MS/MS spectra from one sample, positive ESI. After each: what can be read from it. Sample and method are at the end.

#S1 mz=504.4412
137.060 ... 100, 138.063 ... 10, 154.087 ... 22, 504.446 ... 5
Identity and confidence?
Fragments: 154.087 C8H12NO2+, 137.060 C8H9O2+. Composition C32H58NO3+; not identified further. Elutes at 588 s.

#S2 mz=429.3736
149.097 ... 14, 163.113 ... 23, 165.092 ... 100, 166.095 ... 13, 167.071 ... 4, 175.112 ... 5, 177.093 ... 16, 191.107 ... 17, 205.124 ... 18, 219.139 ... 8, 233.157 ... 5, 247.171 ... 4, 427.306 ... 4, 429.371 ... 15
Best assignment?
Assigned ions: 205.124 C13H17O2+, 191.107 C12H15O2+, 177.093 C11H13O2+, 165.092 C10H13O2+, 163.113 C11H15O+, 149.097 C10H13O+. Composition C29H49O2+; not identified further. Likely class: Prenol lipids. Elutes at 594 s.
Ranked candidates: 12% Cc1c(C)c2c(c(C)c1O)C=CC(C)(CCCC(C)CCCC(C)CCCC(C)C)O2 as [M+H]+; 9% Tocopherylquinone, CC1=C(C)C(=O)C(CCC(C)(O)CCCC(C)CCCC(C)CCCC(C)C)=C(C)C1=O as [M+H-H2O]+; 4% Cc1c(C)c2c(c(C)c1O)CCC(C)(CCCC(C)CCCC(C)CCCC(C)(C)O)O2 as [M+H-H2O]+; 3% 13-hydroxy-alpha-tocopherol, Cc1c(C)c2c(c(C)c1O)CCC(C)(CCCC(C)CCCC(C)CCCC(C)CO)O2 as [M+H-H2O]+; 72% not listed

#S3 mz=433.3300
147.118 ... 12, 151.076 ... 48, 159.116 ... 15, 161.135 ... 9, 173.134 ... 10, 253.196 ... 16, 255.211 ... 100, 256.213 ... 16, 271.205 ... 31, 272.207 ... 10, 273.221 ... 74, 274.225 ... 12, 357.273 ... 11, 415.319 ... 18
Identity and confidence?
Fragment formulas: 273.221 C19H29O+, 271.205 C19H27O+, 255.211 C19H27+, 151.076 C9H11O2+. C27H45O4+; most likely C27H44O4 as [M+H]+. No structure assigned. Elutes at 415 s.

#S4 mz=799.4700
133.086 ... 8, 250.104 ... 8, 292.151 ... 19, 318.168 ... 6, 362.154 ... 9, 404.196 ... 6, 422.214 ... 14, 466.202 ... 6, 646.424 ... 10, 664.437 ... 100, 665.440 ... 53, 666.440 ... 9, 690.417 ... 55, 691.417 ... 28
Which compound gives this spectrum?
No annotation. Elutes at 526 s.

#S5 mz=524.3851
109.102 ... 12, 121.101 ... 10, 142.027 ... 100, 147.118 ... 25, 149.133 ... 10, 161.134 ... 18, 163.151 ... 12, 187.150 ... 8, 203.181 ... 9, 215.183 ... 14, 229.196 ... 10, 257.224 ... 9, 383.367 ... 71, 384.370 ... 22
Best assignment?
Assigned ions: 383.367 C28H47+, 147.118 C11H15+. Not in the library, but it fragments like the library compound (CC(C)CCCC(C)C1CCC2C3CC=C4CC(OP(=O)(O)OCCN)CCC4(C)C3CCC12C) offset by +14.0157 = +CH2. Likely C30H54NO4P, observed as [M+H]+. Likely change: one more CH2 (methylated form or homolog). The link is tentative. Elutes at 496 s.

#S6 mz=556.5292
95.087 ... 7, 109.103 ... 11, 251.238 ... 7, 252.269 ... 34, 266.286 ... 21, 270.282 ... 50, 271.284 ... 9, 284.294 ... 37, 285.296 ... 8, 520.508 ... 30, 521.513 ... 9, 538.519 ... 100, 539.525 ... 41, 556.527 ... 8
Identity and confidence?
Assigned ions: 538.519 C34H68NO3+, 270.282 C17H36NO+. C34H70NO4+; most likely C34H69NO4 as [M+H]+. No structure assigned. Likely class: Sphingolipids. Elutes at 599 s.

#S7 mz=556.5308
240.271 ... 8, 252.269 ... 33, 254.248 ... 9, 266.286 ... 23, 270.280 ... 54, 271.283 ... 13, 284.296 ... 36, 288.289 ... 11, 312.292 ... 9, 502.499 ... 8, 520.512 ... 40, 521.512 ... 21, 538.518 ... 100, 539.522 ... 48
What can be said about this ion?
Fragments: 538.518 C34H68NO3+, 520.512 C34H66NO2+, 284.296 C18H38NO+, 270.280 C17H36NO+. C34H70NO4+; most likely C34H69NO4 as [M+H]+. No structure assigned. Likely class: Sphingolipids. Elutes at 598 s.

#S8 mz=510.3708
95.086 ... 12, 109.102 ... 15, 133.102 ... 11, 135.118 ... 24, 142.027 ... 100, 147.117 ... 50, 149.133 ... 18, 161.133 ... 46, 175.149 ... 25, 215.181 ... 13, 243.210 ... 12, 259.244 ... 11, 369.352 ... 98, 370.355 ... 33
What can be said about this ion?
Peaks explained: 369.352 C27H45+, 161.133 C12H17+, 147.117 C11H15+, 142.027 C2H9NO4P+. Level 2: C29H52NO4P | [M+H]+ | CC(C)CCCC(C)C1CCC2C3CC=C4CC(OP(=O)(O)OCCN)CCC4(C)C3CCC12C. Elutes at 472 s.

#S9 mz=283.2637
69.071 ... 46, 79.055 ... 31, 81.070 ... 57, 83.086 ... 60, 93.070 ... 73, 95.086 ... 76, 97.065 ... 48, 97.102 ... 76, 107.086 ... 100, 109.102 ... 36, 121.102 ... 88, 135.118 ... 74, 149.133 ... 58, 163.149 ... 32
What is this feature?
Peaks explained: 121.102 C9H13+, 107.086 C8H11+, 97.102 C7H13+, 95.086 C7H11+. Composition C18H35O2+; not identified further. Likely class: Fatty Acyls. Elutes at 421 s.

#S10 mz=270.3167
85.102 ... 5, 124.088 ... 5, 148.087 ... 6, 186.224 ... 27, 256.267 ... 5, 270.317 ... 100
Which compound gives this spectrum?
Main product ions: 186.224 C12H28N+, 85.102 C6H13+. Composition C18H40N+; not identified further. Likely class: Organonitrogen compounds. Elutes at 729 s.

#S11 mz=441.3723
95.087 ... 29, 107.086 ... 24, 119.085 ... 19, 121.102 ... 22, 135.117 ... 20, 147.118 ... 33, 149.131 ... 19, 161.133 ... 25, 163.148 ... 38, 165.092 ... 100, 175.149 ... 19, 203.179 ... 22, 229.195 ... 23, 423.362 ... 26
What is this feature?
Fragments: 165.092 C10H13O2+, 163.148 C12H19+. C30H49O2+; most likely C30H48O2 as [M+H]+. No structure assigned. Likely class: Prenol lipids. Elutes at 436 s.
Ranked candidates for C30H48O2 [M+H]+: 45% Soyaspongenol C, CC1(C)C=CC2(C)CCC3(C)C(=CCC4C5(C)CCC(O)C(C)(CO)C5CCC43C)C2C1; 10% allobetulone, CC1(C)CCC23CCC4(C)C(CCC5C6(C)CCC(=O)C(C)(C)C6CCC54C)C2C1OC3; 9% betulone, C=C(C)C1CCC2(CO)CCC3(C)C(CCC4C5(C)CCC(=O)C(C)(C)C5CCC43C)C12; 3% Mupinensisone, CC1(CO)CCC2(C)CCC3(C)C(=CCC4C5(C)CCC(=O)C(C)(C)C5CCC43C)C2C1; 3% 30-Hydroxylup-20(29)-en-3-one, C=C(CO)C1CCC2(C)CCC3(C)C(CCC4C5(C)CCC(=O)C(C)(C)C5CCC43C)C12; 30% not listed

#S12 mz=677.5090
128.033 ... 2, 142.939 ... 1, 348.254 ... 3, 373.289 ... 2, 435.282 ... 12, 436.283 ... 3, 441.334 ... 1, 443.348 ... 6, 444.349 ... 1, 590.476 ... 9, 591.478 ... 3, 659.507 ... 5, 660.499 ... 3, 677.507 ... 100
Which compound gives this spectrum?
C37H70N2NaO7+; most likely C37H70N2O7 as [M+Na]+. No structure assigned. Likely class: Carboxylic acids and derivatives. Elutes at 600 s.
Ranked candidates for C37H70N2O7 [M+Na]+: 48% CC(C)CCCCCCCCCCCC(=O)OC(CCCCCCCCCCCC(C)C)CC(=O)NCC(=O)NC(CO)C(=O)O; 7% NAGlySer 15:0/17:0, CCCCCCCCCCCCCCC(=O)OC(CCCCCCCC)CCCCCCCC(=O)NCC(=O)NC(CO)C(=O)O; 5% CCCC(C)CCCCCCCCCC(CC(=O)NCC(=O)NC(CO)C(=O)O)OC(=O)CCCCCCCCCCCC(C)C; 40% not listed

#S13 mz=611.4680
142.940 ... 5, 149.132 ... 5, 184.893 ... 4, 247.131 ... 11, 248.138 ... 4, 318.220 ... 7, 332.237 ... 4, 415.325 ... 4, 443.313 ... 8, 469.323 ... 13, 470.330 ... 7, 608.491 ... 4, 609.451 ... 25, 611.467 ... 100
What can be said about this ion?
No annotation. Elutes at 577 s.

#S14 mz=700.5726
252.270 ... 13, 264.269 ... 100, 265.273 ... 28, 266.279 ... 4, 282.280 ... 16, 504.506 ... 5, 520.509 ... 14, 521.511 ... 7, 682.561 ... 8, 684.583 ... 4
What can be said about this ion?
Fragments: 520.509 C34H66NO2+, 282.280 C18H36NO+, 264.269 C18H34N+, 252.270 C17H34N+. [M+H]+ of HexCer 18:1;O2/16:0, C40H77NO8 (rule-based lipid annotation). Elutes at 582 s.

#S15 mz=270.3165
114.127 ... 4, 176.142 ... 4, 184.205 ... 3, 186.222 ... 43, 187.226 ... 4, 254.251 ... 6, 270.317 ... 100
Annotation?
Main product ions: 186.222 C12H28N+, 184.205 C12H26N+, 114.127 C7H16N+. Composition C18H40N+; not identified further. Likely class: Organonitrogen compounds. Elutes at 642 s.

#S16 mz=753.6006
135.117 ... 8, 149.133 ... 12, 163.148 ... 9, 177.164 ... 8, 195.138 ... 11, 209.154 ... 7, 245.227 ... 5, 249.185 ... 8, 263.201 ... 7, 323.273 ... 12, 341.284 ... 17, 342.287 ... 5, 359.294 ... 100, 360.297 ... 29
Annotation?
Main product ions: 359.294 C24H39O2+, 341.284 C24H37O+, 323.273 C24H35+, 149.133 C11H17+. Composition C48H81O6+; not identified further. Elutes at 410 s.

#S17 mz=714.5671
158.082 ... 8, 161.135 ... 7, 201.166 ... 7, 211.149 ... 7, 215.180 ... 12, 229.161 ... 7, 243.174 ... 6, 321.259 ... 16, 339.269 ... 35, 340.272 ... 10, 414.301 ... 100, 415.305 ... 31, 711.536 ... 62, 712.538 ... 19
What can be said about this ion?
Peaks explained: 414.301 C26H40NO3+, 339.269 C24H35O+, 321.259 C24H33+. C44H76NO6+; most likely C44H75NO6 as [M+H]+. No structure assigned. Likely class: Steroids and steroid derivatives. Elutes at 614 s.
Ranked candidates for C44H75NO6 [M+H]+: 14% CCCCCCCCC=CCCCCCCCC(=O)OC1CCC2(C)C(CCC3C2CC(O)C2(C)C(C(C)CCC(=O)NCC(=O)O)CCC32)C1 (in silico); 86% not listed

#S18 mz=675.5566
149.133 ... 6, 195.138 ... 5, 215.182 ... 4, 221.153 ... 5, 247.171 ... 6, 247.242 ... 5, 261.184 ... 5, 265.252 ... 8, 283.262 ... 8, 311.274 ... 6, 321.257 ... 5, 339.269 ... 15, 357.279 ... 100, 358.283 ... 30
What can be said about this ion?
Fragments: 357.279 C24H37O2+, 339.269 C24H35O+, 311.274 C23H35+, 283.262 C18H35O2+, 265.252 C18H33O+, 149.133 C11H17+. Composition C42H75O6+; not identified further. Likely class: Steroids and steroid derivatives. Elutes at 573 s.

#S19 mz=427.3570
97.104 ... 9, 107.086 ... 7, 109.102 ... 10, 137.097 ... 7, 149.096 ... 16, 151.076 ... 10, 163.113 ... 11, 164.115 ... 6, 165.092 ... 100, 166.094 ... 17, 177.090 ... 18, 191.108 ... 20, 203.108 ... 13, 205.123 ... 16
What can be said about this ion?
Fragment formulas: 205.123 C13H17O2+, 203.108 C13H15O2+, 191.108 C12H15O2+, 177.090 C11H13O2+, 165.092 C10H13O2+, 149.096 C10H13O+. Composition C29H47O2+; not identified further. Likely class: Prenol lipids. Elutes at 485 s.
Ranked candidates for C29H46O2 [M+H]+: 48% CC(C)=CCCC(C)=CCCC(C)CCCC1(C)CCc2c(C)c(O)c(C)c(C)c2O1; 52% not listed

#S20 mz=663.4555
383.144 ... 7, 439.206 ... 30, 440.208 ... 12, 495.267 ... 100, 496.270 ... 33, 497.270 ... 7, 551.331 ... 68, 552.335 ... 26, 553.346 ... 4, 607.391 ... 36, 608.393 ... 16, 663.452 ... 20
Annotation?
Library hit: Tris(2,4-di-tert-butylphenyl)phosphate; C42H63O4P; [M+H]+; CC(C)(C)c1ccc(OP(=O)(Oc2ccc(C(C)(C)C)cc2C(C)(C)C)Oc2ccc(C(C)(C)C)cc2C(C)(C)C)c(C(C)(C)C)c1. Class: Organic acids and derivatives / Organic phosphoric acids and derivatives. Elutes at 652 s.

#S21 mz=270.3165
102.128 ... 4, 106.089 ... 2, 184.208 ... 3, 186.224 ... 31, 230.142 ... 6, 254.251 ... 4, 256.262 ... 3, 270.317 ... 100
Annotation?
Fragment formulas: 186.224 C12H28N+, 184.208 C12H26N+, 102.128 C6H16N+. Composition C18H40N+; not identified further. Elutes at 728 s.

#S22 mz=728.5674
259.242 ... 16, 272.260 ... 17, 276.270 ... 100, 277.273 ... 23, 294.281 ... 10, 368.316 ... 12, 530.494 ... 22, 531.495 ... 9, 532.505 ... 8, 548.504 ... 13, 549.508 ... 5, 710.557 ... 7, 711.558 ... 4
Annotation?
Peaks explained: 548.504 C35H66NO3+, 530.494 C35H64NO2+, 368.316 C22H42NO3+, 276.270 C19H34N+, 272.260 C16H34NO2+, 259.242 C19H31+. Lipid HexCer 35:2;O3 (C41H77NO9, [M+H]+); chains and positions are not fixed. Elutes at 563 s.

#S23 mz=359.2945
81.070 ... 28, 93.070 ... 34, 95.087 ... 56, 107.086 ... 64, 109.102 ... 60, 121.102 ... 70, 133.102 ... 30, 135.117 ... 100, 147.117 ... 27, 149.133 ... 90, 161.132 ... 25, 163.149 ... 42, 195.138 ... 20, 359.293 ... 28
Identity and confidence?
Fragments: 149.133 C11H17+, 135.117 C10H15+, 121.102 C9H13+, 109.102 C8H13+, 107.086 C8H11+, 95.087 C7H11+. Composition C24H39O2+; not identified further. Likely class: Steroids and steroid derivatives. Elutes at 410 s.

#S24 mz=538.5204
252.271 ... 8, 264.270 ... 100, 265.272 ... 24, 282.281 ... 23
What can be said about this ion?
Assigned ions: 282.281 C18H36NO+, 264.270 C18H34N+, 252.271 C17H34N+. Level 3: Cer 18:1;O2/16:0 | C34H67NO3 | [M+H]+. Elutes at 635 s.

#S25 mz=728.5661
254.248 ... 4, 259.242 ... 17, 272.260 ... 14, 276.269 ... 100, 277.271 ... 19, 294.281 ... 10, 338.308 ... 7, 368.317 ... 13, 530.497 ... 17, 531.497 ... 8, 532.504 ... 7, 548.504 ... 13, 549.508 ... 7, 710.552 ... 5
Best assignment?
Fragments: 530.497 C35H64NO2+, 276.269 C19H34N+. Lipid HexCer 35:2;O3 (C41H77NO9, [M+H]+); chains and positions are not fixed. Elutes at 565 s.

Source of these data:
Organism: Homo sapiens
Mass spectrometer: maXis
Preparation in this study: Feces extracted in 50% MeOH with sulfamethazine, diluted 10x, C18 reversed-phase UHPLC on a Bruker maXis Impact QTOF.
Run details: clinical group: HIV infection with opioid and methamphetamine addiction; material: feces; extract: 50% methanol; method: C18 RP-UHPLC, Bruker maXis Impact; treatment: no buffer
Title: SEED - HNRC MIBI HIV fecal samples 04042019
